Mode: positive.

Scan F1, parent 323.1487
171.1167 / 240 [C13H15+], 217.1221 / 291 [C14H17O2+], 231.1378 / 268 [C15H19O2+ (C2H4O4 lost)], 245.1167 / 269, 259.1333 / 409 [C16H19O3+ (CH2O2 + H2O lost)], 277.1439 / 315 [C16H21O4+ (CH2O2 lost)], 287.1281 / 268 [C17H19O4+ (2 H2O lost)], 305.1388 / 481 [C17H21O5+ (H2O lost)], 305.1753 / 253, 323.1482 / 999 [precursor]
What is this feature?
C17H23O6+; most likely C17H22O6 as [M+H]+. No structure assigned. Retention time: 5.8 min.

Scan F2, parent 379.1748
255.1382 / 301 [C17H19O2+], 269.1539 / 319 [C18H21O2+], 273.1487 / 264 [C17H21O3+], 297.1488 / 345 [C19H21O3+ (CH6O4 lost)], 315.1594 / 509 [C19H23O4+ (CH2O2 + H2O lost)], 333.1705 / 294 [C19H25O5+ (CH2O2 lost)], 343.1544 / 402 [C20H23O5+ (2 H2O lost)], 361.1274 / 288, 361.1648 / 623 [C20H25O6+ (H2O lost)], 379.1744 / 999 [precursor]
Which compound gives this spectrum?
C20H27O7+; most likely C20H26O7 as [M+H]+. No structure assigned. Retention time: 5.8 min.

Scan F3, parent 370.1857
229.1223 / 219 [C15H17O2+], 243.1379 / 221 [C16H19O2+], 271.1344 / 236 [C17H19O3+ (CH9NO4 lost)], 275.1294 / 273 [C16H19O4+ (C2H9NO3 lost)], 289.1450 / 564 [C17H21O4+ (CH7NO3 lost)], 293.1402 / 215 [C16H21O5+ (C2H7NO2 lost)], 307.1555 / 530 [C17H23O5+ (CH5NO2 lost)], 317.1399 / 501 [C18H21O5+ (2 H2O + NH3 lost)], 335.1508 / 999 [C18H23O6+ (H2O + NH3 lost)], 353.1614 / 645 [C18H25O7+ (NH3 lost)]
Identity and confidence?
C18H28NO7+; most likely C18H24O7 as [M+NH4]+. No structure assigned. Retention time: 5.8 min.

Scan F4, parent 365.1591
135.0805 / 273 [C9H11O+], 171.1167 / 273 [C13H15+], 241.1223 / 325 [C16H17O2+], 255.1380 / 336 [C17H19O2+], 273.1489 / 290 [C17H21O3+ (C2H4O4 lost)], 301.1437 / 569 [C18H21O4+ (CH2O2 + H2O lost)], 319.1546 / 421 [C18H23O5+ (CH2O2 lost)], 329.1379 / 400, 347.1490 / 658 [C19H23O6+ (H2O lost)], 365.1593 / 999 [precursor]
Best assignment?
Ion formula C19H25O7+; adduct and structure open. Retention time: 5.9 min.

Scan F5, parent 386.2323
190.1591 / 635 [C13H20N+], 245.1171 / 45 [C15H17O3+], 287.1275 / 46, 291.1226 / 55, 305.1381 / 89, 323.1485 / 68, 333.1328 / 84, 351.1432 / 137, 369.1535 / 81, 386.2324 / 999 [precursor]
Best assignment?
Ion formula C23H32NO4+; adduct and structure open. This ion alone may not settle the call. Retention time: 5.8 min.

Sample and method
Source given for the study: environmental samples
Acquired on: Q Exactive
Storage ph: 2
Dose: 10 ng
Material: seawater extracted on PPL resin
Setting: coastal seawater pier
Time: 20 h
Treatment: xenobiotic mix spike
Data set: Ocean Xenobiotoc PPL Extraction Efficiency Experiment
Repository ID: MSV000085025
